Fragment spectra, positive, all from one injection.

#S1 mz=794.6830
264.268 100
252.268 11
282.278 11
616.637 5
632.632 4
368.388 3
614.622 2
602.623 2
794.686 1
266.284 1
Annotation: Ion C48H92NO7+, likely [M+H-H2O]+ of C48H93NO8; structure open. Class: Sphingolipids. Observed at 24.2 min.

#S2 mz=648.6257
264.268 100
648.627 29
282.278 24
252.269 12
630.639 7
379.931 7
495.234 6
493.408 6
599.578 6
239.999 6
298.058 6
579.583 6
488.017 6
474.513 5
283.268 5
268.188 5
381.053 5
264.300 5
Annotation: Lipid: Cer 18:1;O2/24:1 (C42H81NO3, [M+H]+). Double-bond positions are not determined. Observed at 24.2 min.

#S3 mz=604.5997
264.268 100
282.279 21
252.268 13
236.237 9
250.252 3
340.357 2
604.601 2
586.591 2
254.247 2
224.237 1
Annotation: Head-group and chain ions give ceramide: Cer 18:1;O2/22:0, C40H79NO3, [M+H-H2O]+. Double-bond positions are not determined. Observed at 24.3 min.

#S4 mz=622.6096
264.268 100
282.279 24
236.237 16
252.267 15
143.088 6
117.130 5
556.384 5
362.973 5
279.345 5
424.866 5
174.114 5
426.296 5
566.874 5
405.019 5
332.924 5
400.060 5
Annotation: Lipid: Cer 18:1;O2/22:0 (C40H79NO3, [M+H]+). Observed at 24.3 min.

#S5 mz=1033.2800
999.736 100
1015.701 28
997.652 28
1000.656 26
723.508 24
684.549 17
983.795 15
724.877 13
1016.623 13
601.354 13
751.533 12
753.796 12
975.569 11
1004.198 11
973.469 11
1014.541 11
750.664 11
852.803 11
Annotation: No confident match or formula. Observed at 24.5 min.

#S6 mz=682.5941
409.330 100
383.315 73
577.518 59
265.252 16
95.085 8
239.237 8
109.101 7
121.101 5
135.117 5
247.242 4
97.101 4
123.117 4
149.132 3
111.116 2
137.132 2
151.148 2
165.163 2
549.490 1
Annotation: Ion C41H80NO6+, likely [M+NH4]+ of C41H76O6; structure open. Class: Glycerolipids. Observed at 24.5 min.

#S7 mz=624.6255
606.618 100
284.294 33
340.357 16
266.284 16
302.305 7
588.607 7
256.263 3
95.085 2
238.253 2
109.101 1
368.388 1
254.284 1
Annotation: Lipid Cer 40:0;O2 (C40H81NO3, [M+H]+), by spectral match. Only the total of carbons and double bonds is known. Observed at 24.6 min.

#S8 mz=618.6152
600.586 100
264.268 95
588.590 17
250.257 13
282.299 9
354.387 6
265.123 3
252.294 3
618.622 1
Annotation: Head-group and chain ions give ceramide: Cer 18:1;O2/23:0, C41H81NO3, [M+H-H2O]+. Observed at 24.7 min.

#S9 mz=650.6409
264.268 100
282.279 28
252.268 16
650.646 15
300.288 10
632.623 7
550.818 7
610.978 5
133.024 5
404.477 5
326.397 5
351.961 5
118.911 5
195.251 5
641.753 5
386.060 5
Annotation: ceramide; Cer 18:1;O2/24:0; C42H83NO3; [M+H]+. Double-bond positions are not determined. Observed at 25.1 min.

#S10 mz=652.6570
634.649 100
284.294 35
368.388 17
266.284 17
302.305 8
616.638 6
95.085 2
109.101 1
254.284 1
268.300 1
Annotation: Lipid Cer 42:0;O2 (C42H85NO3, [M+H]+), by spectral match. Belongs to ceramide. Observed at 25.3 min.

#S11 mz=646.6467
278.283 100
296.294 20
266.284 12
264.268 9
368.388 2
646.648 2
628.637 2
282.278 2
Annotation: Ion formula C43H84NO2+; adduct and structure open. Class: Sphingolipids. Observed at 25.3 min.

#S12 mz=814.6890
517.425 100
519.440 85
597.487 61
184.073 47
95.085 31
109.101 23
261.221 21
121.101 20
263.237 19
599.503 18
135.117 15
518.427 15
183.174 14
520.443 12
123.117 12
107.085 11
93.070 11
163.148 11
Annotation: Lipid: TG 48:5 (C51H88O6, [M+NH4]+). Sum composition; the individual chains are not resolved. Observed at 25.4 min.

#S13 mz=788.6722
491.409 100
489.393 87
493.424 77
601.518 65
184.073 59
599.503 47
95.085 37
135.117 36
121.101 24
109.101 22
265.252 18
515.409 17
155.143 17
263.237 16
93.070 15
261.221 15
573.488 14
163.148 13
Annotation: [M+NH4]+ of TG 46:4, C49H86O6 (rule-based lipid annotation). Observed at 25.5 min.

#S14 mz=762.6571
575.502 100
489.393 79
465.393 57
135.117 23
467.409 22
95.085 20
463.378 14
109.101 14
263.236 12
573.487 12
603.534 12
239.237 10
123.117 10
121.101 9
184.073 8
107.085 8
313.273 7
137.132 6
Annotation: Lipid: TG 44:3 (C47H84O6, [M+NH4]+). Observed at 25.5 min.

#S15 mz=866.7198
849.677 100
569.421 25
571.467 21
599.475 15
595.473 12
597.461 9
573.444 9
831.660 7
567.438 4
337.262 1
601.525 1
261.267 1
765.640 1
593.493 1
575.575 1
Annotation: [M+NH4]+ of TG 52:7, C55H92O6 (rule-based lipid annotation). Observed at 25.7 min.

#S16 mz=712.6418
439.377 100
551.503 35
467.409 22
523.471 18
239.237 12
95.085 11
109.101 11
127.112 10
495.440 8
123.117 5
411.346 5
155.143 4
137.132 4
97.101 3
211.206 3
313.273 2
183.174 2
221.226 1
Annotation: Lipid: TG 40:0 (C43H82O6, [M+NH4]+). Only the total of carbons and double bonds is known. Observed at 25.8 min.

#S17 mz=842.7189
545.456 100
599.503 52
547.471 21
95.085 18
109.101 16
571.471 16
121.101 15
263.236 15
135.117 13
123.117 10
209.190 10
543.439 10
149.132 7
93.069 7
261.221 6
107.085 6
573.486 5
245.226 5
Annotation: Lipid: TG 50:5 (C53H92O6, [M+NH4]+). Observed at 26.0 min.

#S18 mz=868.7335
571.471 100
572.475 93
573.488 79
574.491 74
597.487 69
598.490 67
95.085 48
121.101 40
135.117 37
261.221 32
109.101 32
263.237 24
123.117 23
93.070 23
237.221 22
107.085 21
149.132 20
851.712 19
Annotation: [M+NH4]+ of TG 52:6, C55H94O6 (rule-based lipid annotation). Observed at 26.1 min.

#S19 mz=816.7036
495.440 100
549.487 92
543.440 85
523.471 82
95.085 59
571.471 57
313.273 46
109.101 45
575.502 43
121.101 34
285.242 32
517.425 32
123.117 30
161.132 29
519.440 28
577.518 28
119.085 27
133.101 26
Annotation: Level 3: TG 48:4 | C51H90O6 | [M+NH4]+. Observed at 26.3 min.

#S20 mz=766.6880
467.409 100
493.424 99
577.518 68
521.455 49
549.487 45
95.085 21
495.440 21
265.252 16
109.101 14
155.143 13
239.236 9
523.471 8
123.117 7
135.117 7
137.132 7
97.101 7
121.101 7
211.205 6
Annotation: Level 3: TG 44:1 | C47H88O6 | [M+NH4]+. Observed at 26.3 min.

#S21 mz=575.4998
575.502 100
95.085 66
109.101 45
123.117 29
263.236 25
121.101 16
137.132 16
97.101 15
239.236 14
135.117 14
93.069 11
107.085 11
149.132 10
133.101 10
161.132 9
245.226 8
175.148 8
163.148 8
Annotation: Ion formula C37H67O4+; adduct and structure open. Class: Glycerolipids. Observed at 27.1 min.

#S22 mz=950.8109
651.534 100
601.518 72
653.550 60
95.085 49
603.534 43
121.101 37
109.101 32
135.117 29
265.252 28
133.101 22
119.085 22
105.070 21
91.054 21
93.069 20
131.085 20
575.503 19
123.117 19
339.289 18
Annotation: Level 3: TG 58:7 | C61H104O6 | [M+NH4]+. Sum composition; the individual chains are not resolved. Observed at 27.3 min.

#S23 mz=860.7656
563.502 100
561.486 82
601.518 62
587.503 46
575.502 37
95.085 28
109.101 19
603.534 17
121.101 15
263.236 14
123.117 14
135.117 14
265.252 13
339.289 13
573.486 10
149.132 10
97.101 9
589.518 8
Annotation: Level 3: TG 51:3 | C54H98O6 | [M+NH4]+. Only the total of carbons and double bonds is known. Observed at 27.3 min.

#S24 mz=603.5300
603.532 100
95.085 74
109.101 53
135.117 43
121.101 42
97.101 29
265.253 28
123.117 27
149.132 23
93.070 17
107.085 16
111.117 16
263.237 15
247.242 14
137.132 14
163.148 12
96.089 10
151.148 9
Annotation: Ion formula C39H71O4+; adduct and structure open. Observed at 27.6 min.

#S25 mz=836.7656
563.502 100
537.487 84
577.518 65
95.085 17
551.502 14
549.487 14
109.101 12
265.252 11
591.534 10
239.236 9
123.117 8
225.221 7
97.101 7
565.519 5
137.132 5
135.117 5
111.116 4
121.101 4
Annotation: Level 3: TG 49:1 | C52H98O6 | [M+NH4]+. Sum composition; the individual chains are not resolved. Observed at 27.7 min.

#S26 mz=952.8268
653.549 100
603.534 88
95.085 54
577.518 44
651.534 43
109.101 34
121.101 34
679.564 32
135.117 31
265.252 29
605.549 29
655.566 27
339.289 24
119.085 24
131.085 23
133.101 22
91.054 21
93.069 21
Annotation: [M+NH4]+ of TG 58:6, C61H106O6 (rule-based lipid annotation). Observed at 27.7 min.

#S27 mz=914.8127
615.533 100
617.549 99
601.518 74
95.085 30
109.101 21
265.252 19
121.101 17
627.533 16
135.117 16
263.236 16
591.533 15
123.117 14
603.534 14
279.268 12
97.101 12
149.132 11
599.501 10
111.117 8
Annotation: Lipid: TG 55:4 (C58H104O6, [M+NH4]+). Observed at 27.8 min.

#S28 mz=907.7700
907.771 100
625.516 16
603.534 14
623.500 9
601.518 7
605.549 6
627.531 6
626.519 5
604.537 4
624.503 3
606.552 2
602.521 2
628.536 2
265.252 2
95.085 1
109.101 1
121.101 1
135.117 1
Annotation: Ion C57H104NaO6+, likely [M+Na]+ of C57H104O6; structure open. Class: Glycerolipids. Observed at 28.0 min.

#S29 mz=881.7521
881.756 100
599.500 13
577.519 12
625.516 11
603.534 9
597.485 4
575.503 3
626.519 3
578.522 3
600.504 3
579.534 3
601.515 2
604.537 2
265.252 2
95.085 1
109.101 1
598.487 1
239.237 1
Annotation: Ion C55H102NaO6+, likely [M+Na]+ of C55H102O6; structure open. Class: Glycerolipids. Observed at 28.0 min.

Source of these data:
Source: Homo sapiens
Mass spectrometer: LTQ Velos ETD
Sample metadata: method: LC-MS/MS lipidomics positive mode; clinical group: undiagnosed disease network participant (proband or relative); material: blood plasma
Dataset: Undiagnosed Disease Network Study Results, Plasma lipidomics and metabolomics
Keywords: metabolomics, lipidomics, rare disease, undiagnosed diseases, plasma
